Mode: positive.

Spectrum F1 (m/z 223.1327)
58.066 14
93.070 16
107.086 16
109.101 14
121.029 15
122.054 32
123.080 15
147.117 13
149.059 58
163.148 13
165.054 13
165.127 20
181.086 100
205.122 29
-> C13H19O3+; most likely C13H18O3 as [M+H]+. No structure assigned. Confidence 0.93. It comes off at 2.0 min.
Peaks:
93.070 C7H9+
107.086 C8H11+
109.101 C8H13+
121.029 C7H5O2+
123.080 C8H11O+
147.117 C11H15+ loss of C2H4O3
149.059 C9H9O2+ loss of C4H10O
165.054 C9H9O3+ loss of C4H10
165.127 C11H17O+ loss of C2H2O2
181.086 C10H13O3+ loss of C3H6
205.122 C13H17O2+ loss of H2O

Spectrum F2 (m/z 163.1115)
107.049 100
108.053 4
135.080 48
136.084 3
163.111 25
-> Composition C11H15O+; not identified further. Confidence 1.00. It comes off at 2.0 min.
Peaks:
107.049 C7H7O+ loss of C4H8
135.080 C9H11O+ loss of C2H4
163.111 C11H15O+ (precursor)
Structure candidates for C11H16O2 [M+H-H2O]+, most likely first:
1-(4-ethoxyphenyl)propan-1-ol, CCOc1ccc(C(O)CC)cc1 (13%)
other (87%)

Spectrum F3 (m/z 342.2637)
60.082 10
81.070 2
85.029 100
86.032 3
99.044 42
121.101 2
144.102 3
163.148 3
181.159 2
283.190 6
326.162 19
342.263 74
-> acylcarnitine; CAR 12:1; C19H35NO4; [M+H]+. It comes off at 2.0 min.
Peaks:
60.082 C3H10N+
85.029 C4H5O2+
99.044 C5H7O2+
283.190 C16H27O4+ loss of C3H9N
342.263 C19H36NO4+ (precursor)

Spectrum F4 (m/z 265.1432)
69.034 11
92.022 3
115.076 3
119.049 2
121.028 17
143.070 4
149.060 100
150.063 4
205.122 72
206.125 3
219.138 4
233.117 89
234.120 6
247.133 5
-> C15H21O4+; most likely C15H20O4 as [M+H]+. No structure assigned. Class: Organooxygen compounds. Confidence 0.99. It comes off at 2.1 min.
Peaks:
69.034 C4H5O+
121.028 C7H5O2+
143.070 C7H11O3+
149.060 C9H9O2+
205.122 C13H17O2+ loss of C2H4O2
233.117 C14H17O3+ loss of CH4O
Structure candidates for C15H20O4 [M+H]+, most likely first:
methyl 6-(4-ethoxyphenyl)-6-oxohexanoate, CCOc1ccc(C(=O)CCCCC(=O)OC)cc1 (44%)
other (56%)

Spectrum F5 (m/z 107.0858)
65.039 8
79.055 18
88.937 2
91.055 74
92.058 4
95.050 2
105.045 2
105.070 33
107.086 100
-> Composition C8H11+; not identified further. Confidence 1.00. It comes off at 2.1 min.
Peaks:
65.039 C5H5+ loss of C3H6
79.055 C6H7+ loss of C2H4
91.055 C7H7+ loss of CH4
107.086 C8H11+ (precursor)
Structure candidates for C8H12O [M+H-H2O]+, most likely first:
2,5-dimethylcyclohexa-2,4-dien-1-ol, CC1=CC=C(C)C(O)C1 (7%)
1,5-dimethylcyclohexa-2,4-dien-1-ol, CC1=CC=CC(C)(O)C1 (6%)
1,4-dimethylcyclohexa-2,4-dien-1-ol, CC1=CCC(C)(O)C=C1 (5%)
other (82%)

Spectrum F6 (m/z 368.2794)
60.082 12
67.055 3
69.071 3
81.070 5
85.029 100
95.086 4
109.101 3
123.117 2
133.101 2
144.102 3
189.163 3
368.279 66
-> Fragments are those of a acylcarnitine. Mass fits CAR 14:2, C21H37NO4, as [M+H]+. It comes off at 2.2 min.
Peaks:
60.082 C3H10N+
81.070 C6H9+
85.029 C4H5O2+
368.279 C21H38NO4+ (precursor)

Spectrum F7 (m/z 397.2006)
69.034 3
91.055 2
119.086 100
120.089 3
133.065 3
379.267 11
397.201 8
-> Composition C24H29O5+; not identified further. Confidence 0.96. It comes off at 2.2 min.
Peaks:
119.086 C9H11+
397.201 C24H29O5+ (precursor)

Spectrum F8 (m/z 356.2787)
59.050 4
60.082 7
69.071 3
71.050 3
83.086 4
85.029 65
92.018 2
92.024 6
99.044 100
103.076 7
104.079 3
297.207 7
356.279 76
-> Level 3: CAR 13:1 | C20H37NO4 | [M+H]+. It comes off at 2.2 min.
Peaks:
60.082 C3H10N+
83.086 C6H11+
85.029 C4H5O2+
99.044 C5H7O2+
103.076 C5H11O2+
297.207 C17H29O4+ loss of C3H9N
356.279 C20H38NO4+ (precursor)

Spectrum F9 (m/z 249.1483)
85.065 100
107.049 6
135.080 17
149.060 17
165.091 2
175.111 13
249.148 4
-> Composition C15H21O3+; not identified further. Confidence 1.00. It comes off at 2.2 min.
Peaks:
85.065 C5H9O+
107.049 C7H7O+
135.080 C9H11O+
149.060 C9H9O2+
175.111 C12H15O+ loss of C3H6O2
249.148 C15H21O3+ (precursor)
Structure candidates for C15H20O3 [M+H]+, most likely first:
1-(4-ethoxyphenyl)-2-(1-methoxycyclobutyl)ethanone, CCOc1ccc(C(=O)CC2(OC)CCC2)cc1 (8%)
1-(4-ethoxyphenyl)-2-(oxan-2-yl)ethanone, CCOc1ccc(C(=O)CC2CCCCO2)cc1 (5%)
other (87%)

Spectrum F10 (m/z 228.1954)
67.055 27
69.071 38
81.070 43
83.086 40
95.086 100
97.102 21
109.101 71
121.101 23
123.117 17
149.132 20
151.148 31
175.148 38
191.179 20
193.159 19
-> Composition C13H26NO2+; not identified further. Class: Fatty Acyls. Confidence 1.00. It comes off at 2.2 min.
Peaks:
67.055 C5H7+
69.071 C5H9+
81.070 C6H9+
83.086 C6H11+
95.086 C7H11+
97.102 C7H13+
109.101 C8H13+
121.101 C9H13+
123.117 C9H15+
149.132 C11H17+ loss of C2H9NO2
151.148 C11H19+ loss of C2H7NO2
175.148 C13H19+ loss of 2 H2O + NH3
193.159 C13H21O+ loss of H2O + NH3

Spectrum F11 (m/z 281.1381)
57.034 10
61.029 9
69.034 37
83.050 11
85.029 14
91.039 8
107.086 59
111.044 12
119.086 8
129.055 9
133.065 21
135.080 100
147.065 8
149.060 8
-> Composition C15H21O5+; not identified further. Confidence 0.99. It comes off at 2.2 min.
Peaks:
57.034 C3H5O+
61.029 C2H5O2+
69.034 C4H5O+
83.050 C5H7O+
85.029 C4H5O2+
91.039 C3H7O3+
107.086 C8H11+
111.044 C6H7O2+
119.086 C9H11+
129.055 C6H9O3+
133.065 C9H9O+
135.080 C9H11O+
147.065 C6H11O4+
149.060 C9H9O2+

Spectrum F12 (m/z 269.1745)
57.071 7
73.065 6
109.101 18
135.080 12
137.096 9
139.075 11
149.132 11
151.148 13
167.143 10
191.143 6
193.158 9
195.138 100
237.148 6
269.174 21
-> C15H25O4+; most likely C15H24O4 as [M+H]+. No structure assigned. Confidence 0.91. It comes off at 2.2 min.
Peaks:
57.071 C4H9+
73.065 C4H9O+
109.101 C8H13+
135.080 C9H11O+
137.096 C9H13O+
139.075 C8H11O2+
149.132 C11H17+
151.148 C11H19+
167.143 C11H19O+
191.143 C13H19O+ loss of C2H6O3
193.158 C13H21O+ loss of C2H4O3
195.138 C12H19O2+ loss of C3H6O2
269.174 C15H25O4+ (precursor)

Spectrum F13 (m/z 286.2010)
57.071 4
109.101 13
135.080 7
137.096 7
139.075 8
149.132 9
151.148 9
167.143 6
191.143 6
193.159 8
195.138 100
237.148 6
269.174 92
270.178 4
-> C15H28NO4+; most likely C15H24O4 as [M+NH4]+. No structure assigned. Confidence 0.99. It comes off at 2.2 min.
Peaks:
57.071 C4H9+
109.101 C8H13+
135.080 C9H11O+
137.096 C9H13O+
139.075 C8H11O2+
149.132 C11H17+
151.148 C11H19+
167.143 C11H19O+
191.143 C13H19O+ loss of C2H9NO3
193.159 C13H21O+ loss of C2H7NO3
195.138 C12H19O2+ loss of C3H9NO2

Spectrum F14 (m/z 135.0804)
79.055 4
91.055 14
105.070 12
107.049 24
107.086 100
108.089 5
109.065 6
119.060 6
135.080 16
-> Composition C9H11O+; not identified further. Class: Benzene and substituted derivatives. Confidence 1.00. It comes off at 2.3 min.
Peaks:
91.055 C7H7+ loss of C2H4O
105.070 C8H9+ loss of CH2O
107.049 C7H7O+ loss of C2H4
107.086 C8H11+ loss of CO
109.065 C7H9O+ loss of C2H2
135.080 C9H11O+ (precursor)

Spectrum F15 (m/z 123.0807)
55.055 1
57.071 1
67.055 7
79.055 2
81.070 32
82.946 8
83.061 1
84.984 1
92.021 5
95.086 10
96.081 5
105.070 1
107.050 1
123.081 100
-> C8H11O+; most likely C8H10O as [M+H]+. No structure assigned. Confidence 0.95. It comes off at 2.3 min.
Peaks:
67.055 C5H7+ loss of C3H4O
79.055 C6H7+ loss of C2H4O
81.070 C6H9+ loss of C2H2O
95.086 C7H11+ loss of CO
107.050 C7H7O+ loss of CH4
123.081 C8H11O+ (precursor)

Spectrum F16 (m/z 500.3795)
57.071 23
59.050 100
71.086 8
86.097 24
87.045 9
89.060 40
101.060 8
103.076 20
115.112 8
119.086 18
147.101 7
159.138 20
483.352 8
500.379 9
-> Composition C24H54NO9+; not identified further. Class: Organooxygen compounds. Confidence 0.94. It comes off at 2.3 min.
Peaks:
57.071 C4H9+
59.050 C3H7O+
71.086 C5H11+
87.045 C4H7O2+
89.060 C4H9O2+
101.060 C5H9O2+
103.076 C5H11O2+
115.112 C7H15O+
119.086 C9H11+
147.101 C7H15O3+
159.138 C9H19O2+
500.379 C24H54NO9+ (precursor)

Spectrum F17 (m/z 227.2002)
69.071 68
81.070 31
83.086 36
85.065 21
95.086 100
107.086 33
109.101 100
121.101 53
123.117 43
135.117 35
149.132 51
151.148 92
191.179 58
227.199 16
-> C14H27O2+; most likely C14H26O2 as [M+H]+. No structure assigned. Confidence 0.95. It comes off at 2.3 min.
Peaks:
69.071 C5H9+
81.070 C6H9+
83.086 C6H11+
85.065 C5H9O+
95.086 C7H11+
107.086 C8H11+
109.101 C8H13+
121.101 C9H13+
123.117 C9H15+
149.132 C11H17+ loss of C3H10O2
151.148 C11H19+ loss of C3H8O2
191.179 C14H23+ loss of 2 H2O
227.199 C14H27O2+ (precursor)

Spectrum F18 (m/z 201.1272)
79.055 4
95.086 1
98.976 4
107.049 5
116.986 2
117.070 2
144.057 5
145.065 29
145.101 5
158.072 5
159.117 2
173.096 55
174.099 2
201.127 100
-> Composition C14H17O+; not identified further. Confidence 1.00. It comes off at 2.3 min.
Peaks:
79.055 C6H7+
107.049 C7H7O+ loss of C7H10
117.070 C9H9+ loss of C5H8O
145.065 C10H9O+ loss of C4H8
145.101 C11H13+ loss of C3H4O
173.096 C12H13O+ loss of C2H4
201.127 C14H17O+ (precursor)
Structure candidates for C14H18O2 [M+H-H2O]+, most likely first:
3-(4-ethoxyphenyl)cyclohex-2-en-1-ol, CCOc1ccc(C2=CC(O)CCC2)cc1 (6%)
cyclopenten-1-yl-(4-ethoxyphenyl)methanol, CCOc1ccc(C(O)C2=CCCC2)cc1 (5%)
6-(4-ethoxyphenyl)bicyclo[3.1.0]hexan-6-ol, CCOc1ccc(C2(O)C3CCCC32)cc1 (3%)
1-(4-ethoxyphenyl)cyclohex-2-en-1-ol, CCOc1ccc(C2(O)C=CCCC2)cc1 (3%)
other (83%)

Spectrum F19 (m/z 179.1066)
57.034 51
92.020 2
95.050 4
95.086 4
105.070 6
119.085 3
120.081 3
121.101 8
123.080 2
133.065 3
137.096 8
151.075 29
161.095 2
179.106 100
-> C11H15O2+; most likely C11H14O2 as [M+H]+. No structure assigned. Confidence 0.96. It comes off at 2.3 min.
Peaks:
57.034 C3H5O+
95.050 C6H7O+ loss of C5H8O
95.086 C7H11+ loss of C4H4O2
105.070 C8H9+ loss of C3H6O2
119.085 C9H11+ loss of C2H4O2
121.101 C9H13+ loss of C2H2O2
123.080 C8H11O+ loss of C3H4O
133.065 C9H9O+ loss of C2H6O
137.096 C9H13O+ loss of C2H2O
151.075 C9H11O2+ loss of C2H4
179.106 C11H15O2+ (precursor)
Structure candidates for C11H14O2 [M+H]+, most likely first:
1-(4-ethoxyphenyl)propan-1-one, CCOc1ccc(C(=O)CC)cc1 (6%)
5-phenylvaleric acid, O=C(O)CCCCc1ccccc1 (4%)
other (90%)

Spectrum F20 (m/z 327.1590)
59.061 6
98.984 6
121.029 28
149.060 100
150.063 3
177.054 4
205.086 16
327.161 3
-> C20H23O4+; most likely C20H22O4 as [M+H]+. No structure assigned. Confidence 0.94. It comes off at 2.3 min.
Peaks:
121.029 C7H5O2+
149.060 C9H9O2+
205.086 C12H13O3+
327.161 C20H23O4+ (precursor)
Structure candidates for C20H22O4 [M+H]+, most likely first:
CCOc1ccc(C(=O)CCC(=O)c2ccc(OCC)cc2)cc1 (in silico) (21%)
other (79%)

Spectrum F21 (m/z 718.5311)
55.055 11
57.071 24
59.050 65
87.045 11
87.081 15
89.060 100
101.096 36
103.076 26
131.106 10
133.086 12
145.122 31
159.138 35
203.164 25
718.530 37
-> C35H76NO13+; most likely C35H72O13 as [M+NH4]+. No structure assigned. Class: Organooxygen compounds. Confidence 0.95. It comes off at 2.3 min.
Peaks:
55.055 C4H7+
57.071 C4H9+
59.050 C3H7O+
87.045 C4H7O2+
87.081 C5H11O+
89.060 C4H9O2+
101.096 C6H13O+
103.076 C5H11O2+
131.106 C7H15O2+
133.086 C6H13O3+
145.122 C8H17O2+
159.138 C9H19O2+
203.164 C11H23O3+
718.530 C35H76NO13+ (precursor)

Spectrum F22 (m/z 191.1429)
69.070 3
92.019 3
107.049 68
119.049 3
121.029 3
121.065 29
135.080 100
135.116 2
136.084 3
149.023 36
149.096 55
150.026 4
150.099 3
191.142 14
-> Composition C13H19O+; not identified further. Confidence 1.00. It comes off at 2.3 min.
Peaks:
107.049 C7H7O+ loss of C6H12
121.065 C8H9O+ loss of C5H10
135.080 C9H11O+ loss of C4H8
149.096 C10H13O+ loss of C3H6
191.142 C13H19O+ (precursor)

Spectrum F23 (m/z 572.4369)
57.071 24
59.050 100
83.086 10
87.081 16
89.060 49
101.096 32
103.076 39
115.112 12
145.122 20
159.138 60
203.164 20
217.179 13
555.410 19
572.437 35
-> C28H62NO10+; most likely C28H58O10 as [M+NH4]+. No structure assigned. Class: Organooxygen compounds. Confidence 0.96. It comes off at 2.4 min.
Peaks:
57.071 C4H9+
59.050 C3H7O+
83.086 C6H11+
87.081 C5H11O+
89.060 C4H9O2+
101.096 C6H13O+
103.076 C5H11O2+
115.112 C7H15O+
145.122 C8H17O2+
159.138 C9H19O2+
203.164 C11H23O3+
555.410 C28H59O10+ loss of NH3
572.437 C28H62NO10+ (precursor)

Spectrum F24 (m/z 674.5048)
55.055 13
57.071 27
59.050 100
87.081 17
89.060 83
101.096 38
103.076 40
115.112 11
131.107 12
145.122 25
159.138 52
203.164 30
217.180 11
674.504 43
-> C33H72NO12+; most likely C33H68O12 as [M+NH4]+. No structure assigned. Class: Organooxygen compounds. Confidence 0.92. It comes off at 2.4 min.
Peaks:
55.055 C4H7+
57.071 C4H9+
59.050 C3H7O+
87.081 C5H11O+
89.060 C4H9O2+
101.096 C6H13O+
103.076 C5H11O2+
115.112 C7H15O+
131.107 C7H15O2+
145.122 C8H17O2+
159.138 C9H19O2+
203.164 C11H23O3+
217.180 C12H25O3+
674.504 C33H72NO12+ (precursor)

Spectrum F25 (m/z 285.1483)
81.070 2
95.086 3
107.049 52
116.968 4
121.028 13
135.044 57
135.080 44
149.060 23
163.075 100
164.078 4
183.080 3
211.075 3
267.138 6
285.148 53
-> C18H21O3+; most likely C18H20O3 as [M+H]+. No structure assigned. Confidence 0.99. It comes off at 2.4 min.
Peaks:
107.049 C7H7O+
121.028 C7H5O2+
135.044 C8H7O2+
135.080 C9H11O+
149.060 C9H9O2+
163.075 C10H11O2+
267.138 C18H19O2+ loss of H2O
285.148 C18H21O3+ (precursor)
Structure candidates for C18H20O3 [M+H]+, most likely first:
1,2-bis(4-ethoxyphenyl)ethanone, CCOc1ccc(CC(=O)c2ccc(OCC)cc2)cc1 (16%)
2,2-bis(4-ethoxyphenyl)acetaldehyde, CCOc1ccc(C(C=O)c2ccc(OCC)cc2)cc1 (9%)
other (75%)

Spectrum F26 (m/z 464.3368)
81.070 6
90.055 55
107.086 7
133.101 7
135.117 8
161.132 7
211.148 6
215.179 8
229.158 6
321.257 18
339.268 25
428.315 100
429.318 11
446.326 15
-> Ala-DCA, C27H45NO5, [M+H]+, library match (level 2). SMILES CC(NC(=O)CCC(C)C1CCC2C3CCC4CC(O)CCC4(C)C3CC(O)C12C)C(=O)O Could also be Ala-HDCA (CC(NC(=O)CCC(C)C1CCC2C3CC(O)C4CC(O)CCC4(C)C3CCC12C)C(=O)O). It comes off at 2.4 min.
Peaks:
81.070 C6H9+
90.055 C3H8NO2+
107.086 C8H11+
133.101 C10H13+
135.117 C10H15+
161.132 C12H17+
211.148 C16H19+
215.179 C16H23+
229.158 C16H21O+

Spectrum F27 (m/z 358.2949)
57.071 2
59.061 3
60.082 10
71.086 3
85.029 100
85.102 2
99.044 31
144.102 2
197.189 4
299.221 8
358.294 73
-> Lipid: CAR 13:0 (C20H39NO4, [M+H]+). It comes off at 2.5 min.
Peaks:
60.082 C3H10N+
85.029 C4H5O2+
99.044 C5H7O2+
358.294 C20H40NO4+ (precursor)

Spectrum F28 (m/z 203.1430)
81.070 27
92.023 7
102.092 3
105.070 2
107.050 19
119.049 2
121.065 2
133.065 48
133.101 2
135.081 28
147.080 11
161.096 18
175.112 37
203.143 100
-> Composition C14H19O+; not identified further. Confidence 1.00. It comes off at 2.5 min.
Peaks:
81.070 C6H9+
105.070 C8H9+ loss of C6H10O
107.050 C7H7O+ loss of C7H12
119.049 C8H7O+ loss of C6H12
121.065 C8H9O+ loss of C6H10
133.065 C9H9O+ loss of C5H10
133.101 C10H13+ loss of C4H6O
135.081 C9H11O+ loss of C5H8
147.080 C10H11O+ loss of C4H8
161.096 C11H13O+ loss of C3H6
175.112 C12H15O+ loss of C2H4
203.143 C14H19O+ (precursor)

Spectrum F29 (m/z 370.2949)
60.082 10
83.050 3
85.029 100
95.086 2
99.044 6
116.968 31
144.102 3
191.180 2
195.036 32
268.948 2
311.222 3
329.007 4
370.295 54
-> [M+H]+ of CAR 14:1, C21H39NO4 (rule-based lipid annotation). It comes off at 2.5 min.
Peaks:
60.082 C3H10N+
85.029 C4H5O2+
99.044 C5H7O2+
370.295 C21H40NO4+ (precursor)

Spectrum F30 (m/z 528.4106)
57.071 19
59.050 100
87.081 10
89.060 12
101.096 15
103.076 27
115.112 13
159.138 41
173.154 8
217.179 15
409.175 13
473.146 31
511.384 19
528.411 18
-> C26H58NO9+; most likely C26H54O9 as [M+NH4]+. No structure assigned. Class: Organooxygen compounds. Confidence 0.91. It comes off at 2.5 min.
Peaks:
57.071 C4H9+
59.050 C3H7O+
87.081 C5H11O+
89.060 C4H9O2+
101.096 C6H13O+
103.076 C5H11O2+
115.112 C7H15O+
159.138 C9H19O2+
173.154 C10H21O2+
511.384 C26H55O9+ loss of NH3
528.411 C26H58NO9+ (precursor)

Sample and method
Organism: Homo sapiens
Acquired on: Q-Exactive MS
Study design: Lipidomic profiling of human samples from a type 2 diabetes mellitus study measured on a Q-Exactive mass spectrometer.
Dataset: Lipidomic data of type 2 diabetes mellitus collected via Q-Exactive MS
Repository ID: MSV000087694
